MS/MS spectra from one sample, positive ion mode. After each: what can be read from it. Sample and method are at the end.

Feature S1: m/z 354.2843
59.050/219 "C3H7O+",87.045/120 "C4H7O2+",103.076/1000 "C5H11O2+",175.132/69 "C9H19O3+"
Annotation: Ion C17H40NO6+, likely [M+NH4]+ of C17H36O6; structure open. Class: Organooxygen compounds. Confidence 0.95. tR 17.8 min.
Candidates for C17H36O6 [M+NH4]+, with the chance of each: CCCCOCCOCCOCOCCOCCOCCCC (42%) | none of these (58%)

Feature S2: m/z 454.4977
55.055/21 "C4H7+",57.071/70 "C4H9+",58.066/61 "C3H8N+",69.070/44 "C5H9+",71.086/64 "C5H11+",
83.086/35 "C6H11+",85.102/16 "C6H13+",92.022/44,197.081/20,239.000/35,
282.315/308 "C19H40N+",283.321/37,284.331/102,413.264/33,454.497/1000 "C30H64NO+ (precursor)"
Annotation: Composition C30H64NO+; not identified further. Confidence 0.99. tR 17.9 min.

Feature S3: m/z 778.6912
57.071/399 "C4H9+",67.055/544 "C5H7+",69.070/526 "C5H9+",71.086/439 "C5H11+",81.070/888 "C6H9+",
83.086/495 "C6H11+",85.102/223 "C6H13+",93.070/241 "C7H9+",95.086/892 "C7H11+",97.101/354 "C7H13+",
109.101/482 "C8H13+",111.080/245 "C7H11O+",121.101/583 "C9H13+",123.117/268 "C9H15+",135.117/335 "C10H15+",
264.268/207,479.409/229 "C30H55O4+",481.424/247,507.440/1000,519.441/227 "C33H59O4+",
521.456/294 "C33H61O4+",535.471/407
Annotation: Level 3: TG 45:2 | C48H88O6 | [M+NH4]+. tR 17.7 min.

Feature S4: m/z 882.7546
67.055/646 "C5H7+",69.070/325 "C5H9+",79.055/313 "C6H7+",81.070/1000 "C6H9+",83.086/206 "C6H11+",
91.055/156 "C7H7+",93.070/387 "C7H9+",95.086/746 "C7H11+",107.086/297 "C8H11+",109.101/365 "C8H13+",
119.085/143 "C9H11+",121.101/326 "C9H13+",123.117/198 "C9H15+",135.117/229 "C10H15+",149.132/151 "C11H17+",
197.080/501 "C10H13O4+",584.480/168 "C38H64O4+•",585.486/591,587.502/275 "C38H67O4+",597.486/258,
599.503/231 "C39H67O4+",865.726/142
Annotation: Level 3: TG 53:6 | C56H96O6 | [M+NH4]+. tR 17.8 min.

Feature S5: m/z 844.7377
67.055/557 "C5H7+",69.070/240 "C5H9+",71.086/166 "C5H11+",79.055/154 "C6H7+",81.070/663 "C6H9+",
83.086/177 "C6H11+",85.102/92 "C6H13+",91.055/87 "C7H7+",93.070/201 "C7H9+",95.086/648 "C7H11+",
97.101/125 "C7H13+",107.086/126 "C8H11+",109.101/310 "C8H13+",121.101/157 "C9H13+",123.117/136 "C9H15+",
135.117/118 "C10H15+",263.236/108,547.471/1000 "C35H63O4+",548.474/134,573.487/285 "C37H65O4+",
599.503/445 "C39H67O4+",827.711/78 "C53H95O6+ (loss of NH3)"
Annotation: triacylglycerol; TG 50:4; C53H94O6; [M+NH4]+. tR 17.9 min.

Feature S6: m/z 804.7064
57.071/299 "C4H9+",67.055/630 "C5H7+",69.070/629 "C5H9+",71.086/234 "C5H11+",81.070/938 "C6H9+",
83.086/496 "C6H11+",93.070/391 "C7H9+",95.086/1000 "C7H11+",97.102/268 "C7H13+",107.086/224 "C8H11+",
109.101/482 "C8H13+",121.101/503 "C9H13+",123.117/216 "C9H15+",135.117/302 "C10H15+",184.073/390,
264.268/617,265.272/482,507.439/611,533.456/486 "C34H61O4+",545.456/243 "C35H61O4+",
547.472/229 "C35H63O4+",561.490/239 "C36H65O4+"
Annotation: Lipid: TG 47:3 (C50H90O6, [M+NH4]+). Sum composition; the individual chains are not resolved. tR 17.8 min.

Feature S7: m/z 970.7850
69.070/127 "C5H9+",79.055/193 "C6H7+",81.070/261 "C6H9+",83.086/96 "C6H11+",91.055/314 "C7H7+",
93.070/219 "C7H9+",95.086/230 "C7H11+",105.070/198 "C8H9+",107.086/116 "C8H11+",109.101/103 "C8H13+",
116.968/751,117.070/112 "C9H9+",119.085/179 "C9H11+",121.101/111 "C9H13+",131.085/145 "C10H11+",
133.101/102 "C10H13+",145.101/84 "C11H13+",195.036/1000,203.179/102 "C15H23+",339.289/129 "C21H39O3+",
625.518/339 "C41H69O4+",649.516/246
Annotation: triacylglycerol; TG 60:11; C63H100O6; [M+NH4]+. tR 17.9 min.

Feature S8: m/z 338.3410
55.055/99 "C4H7+",57.071/152 "C4H9+",67.055/140 "C5H7+",69.070/358 "C5H9+",71.086/158 "C5H11+",
81.070/217 "C6H9+",83.086/323 "C6H11+",95.086/176 "C7H11+",97.065/90 "C6H9O+",97.101/241 "C7H13+",
100.076/99 "C5H10NO+",107.086/92 "C8H11+",109.101/121 "C8H13+",111.080/70 "C7H11O+",111.117/104 "C8H15+",
114.091/87 "C6H12NO+",121.101/104 "C9H13+",123.116/73 "C9H15+",135.117/79 "C10H15+",303.304/110,
321.314/209,338.341/1000 "C22H44NO+ (precursor)"
Annotation: Composition C22H44NO+; not identified further. Possibly formed in the source. Confidence 1.00. tR 17.7 min.

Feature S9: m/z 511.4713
55.055/50 "C4H7+",57.071/737 "C4H9+",71.086/1000 "C5H11+",83.050/48 "C5H7O+",85.102/618 "C6H13+",
89.060/55,99.117/42 "C7H15+",101.060/321 "C5H9O2+",111.044/325 "C6H7O2+",113.132/41 "C8H17+",
129.054/430 "C6H9O3+",147.065/238 "C6H11O4+",197.082/45,282.316/43,283.317/92,
284.321/89,311.257/239
Annotation: Composition C32H63O4+; not identified further. Class: Fatty Acyls. Confidence 0.99. tR 17.9 min.

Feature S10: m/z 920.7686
67.055/796 "C5H7+",69.070/374 "C5H9+",79.055/560 "C6H7+",81.070/1000 "C6H9+",83.086/328 "C6H11+",
91.055/610 "C7H7+",93.070/619 "C7H9+",95.086/879 "C7H11+",97.101/235 "C7H13+",105.070/386 "C8H9+",
107.086/382 "C8H11+",109.101/346 "C8H13+",119.086/426 "C9H11+",121.101/467 "C9H13+",131.085/301 "C10H11+",
133.101/326 "C10H13+",135.116/258 "C10H15+",575.502/614 "C37H67O4+",599.502/619,601.517/486,
621.485/244,623.503/280 "C41H67O4+"
Annotation: triacylglycerol; TG 56:8; C59H98O6; [M+NH4]+. tR 18.0 min.

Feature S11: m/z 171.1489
55.055/38 "C4H7+",68.050/32 "C4H6N+",70.066/53 "C4H8N+",72.045/567 "C3H6NO+ (loss of C6H13N)",83.086/151 "C6H11+ (loss of C3H8N2O)",
89.071/688 "C3H9N2O+ (loss of C6H10)",111.092/182 "C6H11N2+ (loss of C3H8O)",171.149/1000 "C9H19N2O+ (precursor)"
Annotation: Ion C9H19N2O+, likely [M+H]+ of C9H18N2O; structure open. Confidence 0.92. tR 17.6 min.
Candidates for C9H18N2O [M+H]+, with the chance of each: 3-Cyclohexyl-1,1-dimethylurea, CN(C)C(=O)NC1CCCCC1 (28%) | none of these (72%)

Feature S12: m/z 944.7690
67.055/820 "C5H7+",69.070/314 "C5H9+",79.055/657 "C6H7+",81.070/909 "C6H9+",83.086/274 "C6H11+",
91.055/1000 "C7H7+",93.070/683 "C7H9+",95.086/821 "C7H11+",105.070/614 "C8H9+",107.086/402 "C8H11+",
109.101/323 "C8H13+",117.070/313 "C9H9+",119.086/537 "C9H11+",121.101/414 "C9H13+",131.085/362 "C10H11+",
133.101/417 "C10H13+",145.101/238 "C11H13+",203.179/330 "C15H23+",337.273/247,599.503/451 "C39H67O4+",
623.502/874,625.518/299 "C41H69O4+"
Annotation: [M+NH4]+ of TG 58:10, C61H98O6 (rule-based lipid annotation). tR 17.8 min.

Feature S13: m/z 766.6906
57.071/503 "C4H9+",59.061/190,67.055/420 "C5H7+",69.070/521 "C5H9+",71.086/446 "C5H11+",
81.070/813 "C6H9+",83.086/517 "C6H11+",85.102/265 "C6H13+",95.086/1000 "C7H11+",97.101/343 "C7H13+",
100.112/300 "C6H14N+",109.101/525 "C8H13+",121.101/292 "C9H13+",123.117/321 "C9H15+",184.073/309 "C9H12O4+•",
493.424/278,495.439/879,507.440/474 "C32H59O4+",521.457/600 "C33H61O4+",523.469/210,
535.471/355,549.489/276 "C35H65O4+"
Annotation: The ion is best explained as C47H92NO6+. tR 17.8 min.

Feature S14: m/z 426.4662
57.071/12 "C4H9+",58.066/75 "C3H8N+",62.091/11,71.086/19 "C5H11+",73.935/11,
85.986/14,92.020/39,92.026/15,93.937/13,207.162/17,
272.296/17 "C17H38NO+",282.315/26 "C19H40N+",310.344/17,338.378/227 "C23H48N+ (loss of C5H12O)",339.384/20,
340.395/22 "C23H50N+ (loss of C5H10O)",356.389/131 "C23H50NO+ (loss of C5H10)",370.402/19,426.466/1000 "C28H60NO+ (precursor)"
Annotation: Composition C28H60NO+; not identified further. Confidence 0.98. tR 17.9 min.

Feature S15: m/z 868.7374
67.055/788 "C5H7+",69.070/318 "C5H9+",79.055/398 "C6H7+",81.070/1000 "C6H9+",83.086/295 "C6H11+",
91.055/194 "C7H7+",93.070/470 "C7H9+",95.086/766 "C7H11+",97.102/153 "C7H13+",105.070/137 "C8H9+",
107.086/303 "C8H11+",109.101/393 "C8H13+",121.101/401 "C9H13+",123.117/192 "C9H15+",133.101/137 "C10H13+",
135.117/251 "C10H15+",261.220/158,571.471/738 "C37H63O4+",573.487/586,597.487/483,
599.502/185 "C39H67O4+",851.713/138 "C55H95O6+ (loss of NH3)"
Annotation: [M+NH4]+ of TG 52:6, C55H94O6 (rule-based lipid annotation). tR 17.7 min.

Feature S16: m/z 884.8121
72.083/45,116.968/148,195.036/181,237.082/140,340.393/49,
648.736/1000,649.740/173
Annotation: Unassigned. tR 18.0 min.

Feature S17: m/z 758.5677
86.097/158 "C5H12N+",125.000/82 "C2H6O4P+",184.073/1000 "C5H15NO4P+",195.036/63,264.268/216,
324.325/226,337.274/64 "C21H37O3+",502.495/40,758.565/115 "C42H81NO8P+ (precursor)"
Annotation: phosphatidylcholine; PC 34:2; C42H80NO8P; [M+H]+. tR 17.8 min.

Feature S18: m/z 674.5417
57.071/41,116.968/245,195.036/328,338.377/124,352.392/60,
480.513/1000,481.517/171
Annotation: No confident match or formula. tR 17.8 min.

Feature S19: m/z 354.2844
59.050/198 "C3H7O+",87.044/100 "C4H7O2+",103.076/1000 "C5H11O2+",175.133/60 "C9H19O3+"
Annotation: Ion C17H40NO6+, likely [M+NH4]+ of C17H36O6; structure open. Class: Organooxygen compounds. Confidence 0.95. tR 18.0 min.
Candidates for C17H36O6 [M+NH4]+, with the chance of each: CCCCOCCOCCOCOCCOCCOCCCC (42%) | none of these (58%)

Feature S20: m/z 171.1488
55.055/41 "C4H7+",70.066/57 "C4H8N+",72.045/523 "C3H6NO+ (loss of C6H13N)",83.086/165 "C6H11+ (loss of C3H8N2O)",89.071/729 "C3H9N2O+ (loss of C6H10)",
111.092/210 "C6H11N2+ (loss of C3H8O)",171.149/1000 "C9H19N2O+ (precursor)"
Annotation: Ion C9H19N2O+, likely [M+H]+ of C9H18N2O; structure open. Confidence 0.92. tR 17.8 min.
Candidates for C9H18N2O [M+H]+, with the chance of each: 3-Cyclohexyl-1,1-dimethylurea, CN(C)C(=O)NC1CCCCC1 (28%) | none of these (72%)

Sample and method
Organism or sample type: Homo sapiens
Mass spectrometer: Q-Exactive MS
Study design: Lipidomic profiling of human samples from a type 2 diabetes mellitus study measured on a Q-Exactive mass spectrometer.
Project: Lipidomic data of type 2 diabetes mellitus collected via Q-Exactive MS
